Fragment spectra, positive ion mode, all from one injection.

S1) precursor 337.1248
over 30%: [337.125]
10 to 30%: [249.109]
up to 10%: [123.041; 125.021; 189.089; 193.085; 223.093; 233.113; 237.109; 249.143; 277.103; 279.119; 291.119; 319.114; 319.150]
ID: Likely formula C15H22O7 ([M+Na]+, ion C15H22NaO7+). It comes off at 4.8 min.
Fragment ions: 337.125 = C15H22NaO7+ (precursor) | 319.114 = C15H20NaO6+ (H2O lost) | 291.119 = C14H20NaO5+ (CH2O2 lost) | 279.119 = C13H20NaO5+ (C2H2O2 lost) | 277.103 = C13H18NaO5+ (C2H4O2 lost) | 249.109 = C12H18NaO4+ (C3H4O3 lost) | 237.109 = C11H18NaO4+ | 223.093 = C10H16NaO4+ | 193.085 = C11H13O3+ | 125.021 = C4H6NaO3+

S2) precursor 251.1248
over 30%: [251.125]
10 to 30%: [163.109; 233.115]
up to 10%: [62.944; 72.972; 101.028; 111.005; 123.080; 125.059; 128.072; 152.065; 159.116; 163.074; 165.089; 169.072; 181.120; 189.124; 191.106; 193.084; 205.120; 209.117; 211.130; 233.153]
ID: Likely formula C12H20O4 ([M+Na]+, ion C12H20NaO4+). It comes off at 4.6 min.
Fragment ions: 251.125 = C12H20NaO4+ (precursor) | 233.115 = C12H18NaO3+ (H2O lost) | 209.117 = C12H17O3+ (H3NaO lost) | 205.120 = C11H18NaO2+ (CH2O2 lost) | 191.106 = C12H15O2+ (H5NaO2 lost) | 189.124 = C11H18NaO+ (CH2O3 lost) | 181.120 = C9H18NaO2+ (C3H2O2 lost) | 163.109 = C9H16NaO+ (C3H4O3 lost) | 163.074 = C10H11O2+ (C2H9NaO2 lost) | 159.116 = C12H15+ (H5NaO4 lost) | 125.059 = C7H9O2+ | 123.080 = C8H11O+ | 111.005 = C3H4NaO3+

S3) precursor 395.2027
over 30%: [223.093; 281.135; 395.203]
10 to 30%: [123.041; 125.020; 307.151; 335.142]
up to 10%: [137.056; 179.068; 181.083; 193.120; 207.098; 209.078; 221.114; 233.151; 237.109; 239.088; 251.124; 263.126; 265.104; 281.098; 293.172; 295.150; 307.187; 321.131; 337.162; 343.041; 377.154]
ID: Likely formula C19H32O7 ([M+Na]+, ion C19H32NaO7+). It comes off at 5.4 min.
Candidates for C19H32O7 [M+Na]+, with the chance of each: Myriaporone 3, CC=CC(C)C1OC1(C)C(O)C(CO)C(=O)C1COC(O)(CC)CC1O: 0.31 | CC=CC(C)C1OC1(C)C(O)C(CO)C(=O)C(CO)C(O)CC(=O)CC: 0.07 | something else: 0.62
Fragment ions: 395.203 = C19H32NaO7+ (precursor) | 307.187 = C16H28NaO4+ (C3H4O3 lost) | 307.151 = C15H24NaO5+ (C4H8O2 lost) | 295.150 = C14H24NaO5+ | 293.172 = C15H26NaO4+ | 281.135 = C13H22NaO5+ | 281.098 = C12H18NaO6+ | 265.104 = C12H18NaO5+ | 251.124 = C12H20NaO4+ | 239.088 = C10H16NaO5+ | 237.109 = C11H18NaO4+ | 233.151 = C13H22NaO2+ | 223.093 = C10H16NaO4+ | 221.114 = C11H18NaO3+ | 209.078 = C9H14NaO4+ | 207.098 = C10H16NaO3+ | 193.120 = C10H18NaO2+ | 181.083 = C8H14NaO3+ | 179.068 = C8H12NaO3+ | 137.056 = C6H10NaO2+ | 125.020 = C4H6NaO3+ | 123.041 = C5H8NaO2+

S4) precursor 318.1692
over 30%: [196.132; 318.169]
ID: Composition C18H24NO4+; not identified further. Likely class: Benzene and substituted derivatives. It comes off at 4.8 min.
Fragment ions: 318.169 = C18H24NO4+ (precursor) | 196.132 = C11H18NO2+

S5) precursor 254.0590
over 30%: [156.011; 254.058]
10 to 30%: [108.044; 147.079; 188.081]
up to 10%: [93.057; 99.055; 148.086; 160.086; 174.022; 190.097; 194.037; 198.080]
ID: Likely formula C10H11N3O3S ([M+H]+, ion C10H12N3O3S+). It comes off at 4.3 min.
Fragment ions: 254.058 = C10H12N3O3S+ (precursor) | 190.097 = C10H12N3O+ (O2S lost) | 188.081 = C10H10N3O+ (H2O2S lost) | 160.086 = C9H10N3+ (CH2O3S lost) | 156.011 = C6H6NO2S+ (C4H6N2O lost) | 147.079 = C8H9N3+• | 108.044 = C6H6NO+ | 99.055 = C4H7N2O+

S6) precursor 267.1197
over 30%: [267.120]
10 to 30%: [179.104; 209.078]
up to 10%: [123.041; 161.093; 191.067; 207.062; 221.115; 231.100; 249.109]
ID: Likely formula C12H20O5 ([M+Na]+, ion C12H20NaO5+). It comes off at 3.4 min.
Fragment ions: 267.120 = C12H20NaO5+ (precursor) | 249.109 = C12H18NaO4+ (H2O lost) | 221.115 = C11H18NaO3+ (CH2O2 lost) | 209.078 = C9H14NaO4+ (C3H6O lost) | 207.062 = C9H12NaO4+ (C3H8O lost) | 191.067 = C9H12NaO3+ (C3H8O2 lost) | 179.104 = C9H16NaO2+ (C3H4O3 lost) | 161.093 = C9H14NaO+ | 123.041 = C5H8NaO2+

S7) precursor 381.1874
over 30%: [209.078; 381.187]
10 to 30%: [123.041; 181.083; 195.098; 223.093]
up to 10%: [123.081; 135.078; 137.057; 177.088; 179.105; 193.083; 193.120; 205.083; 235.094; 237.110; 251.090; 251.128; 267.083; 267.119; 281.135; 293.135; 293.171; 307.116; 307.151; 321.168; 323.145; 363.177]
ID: Likely formula C18H30O7 ([M+Na]+, ion C18H30NaO7+). It comes off at 5.4 min.
Fragment ions: 381.187 = C18H30NaO7+ (precursor) | 363.177 = C18H28NaO6+ (H2O lost) | 323.145 = C15H24NaO6+ (C3H6O lost) | 321.168 = C18H25O5+ (H5NaO2 lost) | 307.151 = C15H24NaO5+ (C3H6O2 lost) | 293.171 = C15H26NaO4+ (C3H4O3 lost) | 293.135 = C14H22NaO5+ (C4H8O2 lost) | 281.135 = C13H22NaO5+ | 267.119 = C12H20NaO5+ | 267.083 = C11H16NaO6+ | 251.128 = C14H19O4+ | 235.094 = C11H16NaO4+ | 223.093 = C10H16NaO4+ | 209.078 = C9H14NaO4+ | 205.083 = C10H14NaO3+ | 195.098 = C9H16NaO3+ | 193.120 = C10H18NaO2+ | 193.083 = C9H14NaO3+ | 181.083 = C8H14NaO3+ | 179.105 = C9H16NaO2+ | 177.088 = C9H14NaO2+ | 137.057 = C6H10NaO2+ | 135.078 = C7H12NaO+ | 123.081 = C8H11O+ | 123.041 = C5H8NaO2+

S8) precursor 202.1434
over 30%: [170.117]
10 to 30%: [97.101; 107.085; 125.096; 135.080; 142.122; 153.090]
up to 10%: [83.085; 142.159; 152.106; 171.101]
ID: Likely formula C10H19NO3 ([M+H]+, ion C10H20NO3+). Likely class: Fatty Acyls. It comes off at 4.9 min.
Candidates for C10H19NO3 [M+H]+, with the chance of each: methyl 9-amino-9-oxononanoate, COC(=O)CCCCCCCC(N)=O: 0.42 | 10-amino-10-oxodecanoic acid, NC(=O)CCCCCCCCC(=O)O: 0.03 | 8-amino-3,6-dimethyl-8-oxooctanoic acid, CC(CCC(C)CC(=O)O)CC(N)=O: 0.03 | something else: 0.52
Fragment ions: 171.101 = C9H15O3+ (CH5N lost) | 170.117 = C9H16NO2+ (CH4O lost) | 153.090 = C9H13O2+ (CH7NO lost) | 152.106 = C9H14NO+ (CH6O2 lost) | 142.122 = C8H16NO+ (C2H4O2 lost) | 135.080 = C9H11O+ (CH9NO2 lost) | 125.096 = C8H13O+ (C2H7NO2 lost) | 107.085 = C8H11+ (C2H9NO3 lost) | 97.101 = C7H13+ | 83.085 = C6H11+

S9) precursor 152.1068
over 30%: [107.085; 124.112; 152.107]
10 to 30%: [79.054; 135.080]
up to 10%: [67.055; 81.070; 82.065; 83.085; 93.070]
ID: Composition C9H14NO+; not identified further. It comes off at 3.5 min.
Fragment ions: 152.107 = C9H14NO+ (precursor) | 135.080 = C9H11O+ (NH3 lost) | 124.112 = C8H14N+ (CO lost) | 107.085 = C8H11+ (CH3NO lost) | 93.070 = C7H9+ (C2H5NO lost) | 82.065 = C5H8N+ (C4H6O lost) | 81.070 = C6H9+ (C3H5NO lost) | 79.054 = C6H7+ (C3H7NO lost) | 67.055 = C5H7+ (C4H7NO lost)

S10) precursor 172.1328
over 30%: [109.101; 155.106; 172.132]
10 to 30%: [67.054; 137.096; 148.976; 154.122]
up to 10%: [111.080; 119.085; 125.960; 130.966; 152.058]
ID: Composition C9H18NO2+; not identified further. Likely class: Lactones. It comes off at 3.7 min.
Fragment ions: 172.132 = C9H18NO2+ (precursor) | 155.106 = C9H15O2+ (NH3 lost) | 154.122 = C9H16NO+ (H2O lost) | 137.096 = C9H13O+ (H2O + NH3 lost) | 119.085 = C9H11+ (2 H2O + NH3 lost) | 109.101 = C8H13+ (CH5NO2 lost) | 67.054 = C5H7+

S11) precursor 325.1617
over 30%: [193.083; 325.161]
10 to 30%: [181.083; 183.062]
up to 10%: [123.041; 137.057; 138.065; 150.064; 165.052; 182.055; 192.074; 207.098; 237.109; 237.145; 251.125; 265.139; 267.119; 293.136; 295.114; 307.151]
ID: Likely formula C15H26O6 ([M+Na]+, ion C15H26NaO6+). It comes off at 5.3 min.
Fragment ions: 325.161 = C15H26NaO6+ (precursor) | 307.151 = C15H24NaO5+ (H2O lost) | 295.114 = C13H20NaO6+ (C2H6 lost) | 267.119 = C12H20NaO5+ (C3H6O lost) | 265.139 = C13H22NaO4+ (C2H4O2 lost) | 251.125 = C12H20NaO4+ (C3H6O2 lost) | 237.109 = C11H18NaO4+ (C4H8O2 lost) | 207.098 = C10H16NaO3+ | 193.083 = C9H14NaO3+ | 183.062 = C7H12NaO4+ | 181.083 = C8H14NaO3+ | 123.041 = C5H8NaO2+

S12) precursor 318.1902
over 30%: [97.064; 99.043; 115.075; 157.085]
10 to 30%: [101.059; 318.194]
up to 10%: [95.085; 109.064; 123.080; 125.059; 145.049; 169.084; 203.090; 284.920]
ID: Likely formula C15H24O6 ([M+NH4]+, ion C15H28NO6+). It comes off at 5.3 min.
Fragment ions: 318.194 = C15H28NO6+ (precursor) | 157.085 = C8H13O3+ | 145.049 = C6H9O4+ | 125.059 = C7H9O2+ | 115.075 = C6H11O2+ | 101.059 = C5H9O2+ | 99.043 = C5H7O2+ | 97.064 = C6H9O+ | 95.085 = C7H11+

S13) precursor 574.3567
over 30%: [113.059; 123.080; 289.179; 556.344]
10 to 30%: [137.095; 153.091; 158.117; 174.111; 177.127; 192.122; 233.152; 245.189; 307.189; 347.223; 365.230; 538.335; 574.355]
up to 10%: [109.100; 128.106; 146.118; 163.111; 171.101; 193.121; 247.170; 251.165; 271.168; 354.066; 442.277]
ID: Likely formula C29H51NO10 ([M+H]+, ion C29H52NO10+). It comes off at 5.3 min.
Fragment ions: 574.355 = C29H52NO10+ (precursor) | 556.344 = C29H50NO9+ (H2O lost) | 538.335 = C29H48NO8+ (2 H2O lost) | 442.277 = C23H40NO7+ | 365.230 = C21H33O5+ | 307.189 = C18H27O4+ | 289.179 = C18H25O3+ | 271.168 = C18H23O2+ | 245.189 = C17H25O+ | 233.152 = C15H21O2+ | 193.121 = C12H17O2+ | 192.122 = C8H18NO4+ | 177.127 = C12H17O+ | 174.111 = C8H16NO3+ | 171.101 = C9H15O3+ | 163.111 = C11H15O+ | 158.117 = C8H16NO2+ | 153.091 = C9H13O2+ | 137.095 = C9H13O+ | 128.106 = C7H14NO+ | 123.080 = C8H11O+ | 113.059 = C6H9O2+ | 109.100 = C8H13+

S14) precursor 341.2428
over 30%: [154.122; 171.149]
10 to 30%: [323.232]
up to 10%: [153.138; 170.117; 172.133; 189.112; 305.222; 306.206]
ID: Composition C18H33N2O4+; not identified further. It comes off at 5.8 min.
Fragment ions: 323.232 = C18H31N2O3+ (H2O lost) | 306.206 = C18H28NO3+ (H2O + NH3 lost) | 305.222 = C18H29N2O2+ (2 H2O lost) | 172.133 = C9H18NO2+ | 171.149 = C9H19N2O+ | 170.117 = C9H16NO2+ | 154.122 = C9H16NO+ | 153.138 = C9H17N2+

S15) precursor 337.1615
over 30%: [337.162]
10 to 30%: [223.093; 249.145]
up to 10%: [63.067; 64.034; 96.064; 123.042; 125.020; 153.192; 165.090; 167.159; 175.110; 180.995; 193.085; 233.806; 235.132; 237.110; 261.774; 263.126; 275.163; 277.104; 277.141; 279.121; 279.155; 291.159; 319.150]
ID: Likely formula C16H26O6 ([M+Na]+, ion C16H26NaO6+). It comes off at 5.2 min.
Fragment ions: 337.162 = C16H26NaO6+ (precursor) | 319.150 = C16H24NaO5+ (H2O lost) | 279.155 = C14H24NaO4+ (C2H2O2 lost) | 277.141 = C16H21O4+ (H5NaO2 lost) | 277.104 = C13H18NaO5+ (C3H8O lost) | 263.126 = C15H19O4+ (CH7NaO2 lost) | 249.145 = C13H22NaO3+ (C3H4O3 lost) | 235.132 = C14H19O3+ | 223.093 = C10H16NaO4+ | 193.085 = C11H13O3+ | 165.090 = C10H13O2+ | 125.020 = C4H6NaO3+ | 123.042 = C5H8NaO2+

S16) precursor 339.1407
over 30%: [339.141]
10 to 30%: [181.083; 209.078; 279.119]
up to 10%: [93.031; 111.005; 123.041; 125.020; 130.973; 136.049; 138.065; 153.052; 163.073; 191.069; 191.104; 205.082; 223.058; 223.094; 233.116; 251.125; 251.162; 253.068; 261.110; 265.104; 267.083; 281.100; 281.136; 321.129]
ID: Likely formula C15H24O7 ([M+Na]+, ion C15H24NaO7+). It comes off at 4.6 min.
Fragment ions: 339.141 = C15H24NaO7+ (precursor) | 321.129 = C15H22NaO6+ (H2O lost) | 281.136 = C13H22NaO5+ (C2H2O2 lost) | 279.119 = C13H20NaO5+ (C2H4O2 lost) | 265.104 = C12H18NaO5+ (C3H6O2 lost) | 261.110 = C15H17O4+ (H7NaO3 lost) | 253.068 = C10H14NaO6+ (C5H10O lost) | 251.125 = C12H20NaO4+ (C3H4O3 lost) | 233.116 = C14H17O3+ | 209.078 = C9H14NaO4+ | 205.082 = C10H14NaO3+ | 191.104 = C10H16NaO2+ | 181.083 = C8H14NaO3+ | 163.073 = C8H12NaO2+ | 153.052 = C6H10NaO3+ | 125.020 = C4H6NaO3+ | 123.041 = C5H8NaO2+ | 111.005 = C3H4NaO3+ | 93.031 = C4H6NaO+

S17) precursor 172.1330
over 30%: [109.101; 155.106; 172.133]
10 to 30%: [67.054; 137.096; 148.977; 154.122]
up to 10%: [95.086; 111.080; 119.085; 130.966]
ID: Composition C9H18NO2+; not identified further. Likely class: Lactones. It comes off at 5.1 min.
Fragment ions: 172.133 = C9H18NO2+ (precursor) | 155.106 = C9H15O2+ (NH3 lost) | 154.122 = C9H16NO+ (H2O lost) | 137.096 = C9H13O+ (H2O + NH3 lost) | 119.085 = C9H11+ (2 H2O + NH3 lost) | 109.101 = C8H13+ (CH5NO2 lost) | 95.086 = C7H11+ (C2H7NO2 lost) | 67.054 = C5H7+

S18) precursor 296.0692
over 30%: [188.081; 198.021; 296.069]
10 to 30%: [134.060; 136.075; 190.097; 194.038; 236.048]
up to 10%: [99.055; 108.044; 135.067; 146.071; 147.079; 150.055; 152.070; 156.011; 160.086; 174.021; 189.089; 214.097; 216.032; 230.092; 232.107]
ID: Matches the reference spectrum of Acetyl-sulfamethoxazole. Formula C12H13N3O4S, ion [M+H]+, structure CC(=O)Nc1ccc(S(=O)(=O)Nc2cc(C)on2)cc1. Belongs to Benzenoids > Benzene and substituted derivatives. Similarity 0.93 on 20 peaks. It comes off at 4.7 min.
Fragment ions: 296.069 = C12H14N3O4S+ (precursor) | 236.048 = C10H10N3O2S+ (C2H4O2 lost) | 232.107 = C12H14N3O2+ (O2S lost) | 230.092 = C12H12N3O2+ (H2O2S lost) | 198.021 = C8H8NO3S+ (piece *S(=O)(=O)c1ccc(NC(C)=O)cc1) | 194.038 = C8H8N3OS+ | 190.097 = C10H12N3O+ | 188.081 = C10H10N3O+ | 160.086 = C9H10N3+ | 156.011 = C6H6NO2S+ | 150.055 = C8H8NO2+ | 146.071 = C8H8N3+ | 136.075 = C8H10NO+ (piece *c1ccc(NC(C)=O)cc1) | 134.060 = C8H8NO+ (piece *c1ccc(NC(C)=O)cc1) | 108.044 = C6H6NO+ | 99.055 = C4H7N2O+ (piece *Nc1cc(C)on1)

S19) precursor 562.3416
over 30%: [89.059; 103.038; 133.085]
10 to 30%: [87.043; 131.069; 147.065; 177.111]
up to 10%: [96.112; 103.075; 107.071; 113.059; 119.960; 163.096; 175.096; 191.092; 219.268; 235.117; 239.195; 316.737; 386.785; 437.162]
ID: Likely formula C24H48O13 ([M+NH4]+, ion C24H52NO13+). Likely class: Carboxylic acids and derivatives. It comes off at 3.9 min.
Candidates for C24H48O13 [M+NH4]+, with the chance of each: CCOC(=O)COCCOCCOCCOCCOCCOCCOCCOCCOCCOCCO (in silico): 0.19 | COC(=O)CCOCCOCCOCCOCCOCCOCCOCCOCCOCCOCCO: 0.03 | something else: 0.78
Fragment ions: 235.117 = C10H19O6+ | 177.111 = C8H17O4+ | 175.096 = C8H15O4+ | 163.096 = C7H15O4+ | 147.065 = C6H11O4+ | 133.085 = C6H13O3+ | 131.069 = C6H11O3+ | 107.071 = C4H11O3+ | 103.038 = C4H7O3+ | 89.059 = C4H9O2+ | 87.043 = C4H7O2+

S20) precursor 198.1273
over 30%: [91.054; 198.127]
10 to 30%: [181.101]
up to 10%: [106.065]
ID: Composition C14H16N+; not identified further. Likely class: Benzene and substituted derivatives. It comes off at 3.8 min.
Fragment ions: 198.127 = C14H16N+ (precursor) | 181.101 = C14H13+ (NH3 lost) | 106.065 = C7H8N+ (C7H8 lost) | 91.054 = C7H7+

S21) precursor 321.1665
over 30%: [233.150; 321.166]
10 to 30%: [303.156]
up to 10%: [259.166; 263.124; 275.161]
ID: Likely formula C16H26O5 ([M+Na]+, ion C16H26NaO5+). It comes off at 6.3 min.
Candidates for C16H26O5 [M+Na]+, with the chance of each: CC1CCC2(C)C(C)C(O)OC3OC4(C)CCC1C32OO4: 0.20 | CC1CCC2C(C)C(O)OC3OC4(C)CCC1C32COO4: 0.05 | CC1CCC2C(C)C(O)OC3OC4(C)CCCC1C32OO4: 0.05 | something else: 0.70
Fragment ions: 321.166 = C16H26NaO5+ (precursor) | 303.156 = C16H24NaO4+ (H2O lost) | 275.161 = C15H24NaO3+ (CH2O2 lost) | 263.124 = C13H20NaO4+ (C3H6O lost) | 259.166 = C15H24NaO2+ (CH2O3 lost) | 233.150 = C13H22NaO2+ (C3H4O3 lost)

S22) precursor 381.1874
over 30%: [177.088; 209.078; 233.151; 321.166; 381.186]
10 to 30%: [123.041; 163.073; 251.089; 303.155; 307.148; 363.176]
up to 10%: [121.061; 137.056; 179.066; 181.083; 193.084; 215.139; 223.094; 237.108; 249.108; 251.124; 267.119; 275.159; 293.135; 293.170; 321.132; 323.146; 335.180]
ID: Likely formula C18H30O7 ([M+Na]+, ion C18H30NaO7+). It comes off at 6.1 min.
Fragment ions: 381.186 = C18H30NaO7+ (precursor) | 363.176 = C18H28NaO6+ (H2O lost) | 321.166 = C16H26NaO5+ (C2H4O2 lost) | 303.155 = C16H24NaO4+ (C2H6O3 lost) | 293.135 = C14H22NaO5+ (C4H8O2 lost) | 267.119 = C12H20NaO5+ | 251.124 = C12H20NaO4+ | 249.108 = C12H18NaO4+ | 237.108 = C11H18NaO4+ | 233.151 = C13H22NaO2+ | 223.094 = C10H16NaO4+ | 215.139 = C13H20NaO+ | 209.078 = C9H14NaO4+ | 181.083 = C8H14NaO3+ | 177.088 = C9H14NaO2+ | 163.073 = C8H12NaO2+ | 123.041 = C5H8NaO2+ | 121.061 = C6H10NaO+

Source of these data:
Instrument: LTQ Orbitrap Elite
Run details: material: sea spray aerosol on filter; run type: standard
Dataset: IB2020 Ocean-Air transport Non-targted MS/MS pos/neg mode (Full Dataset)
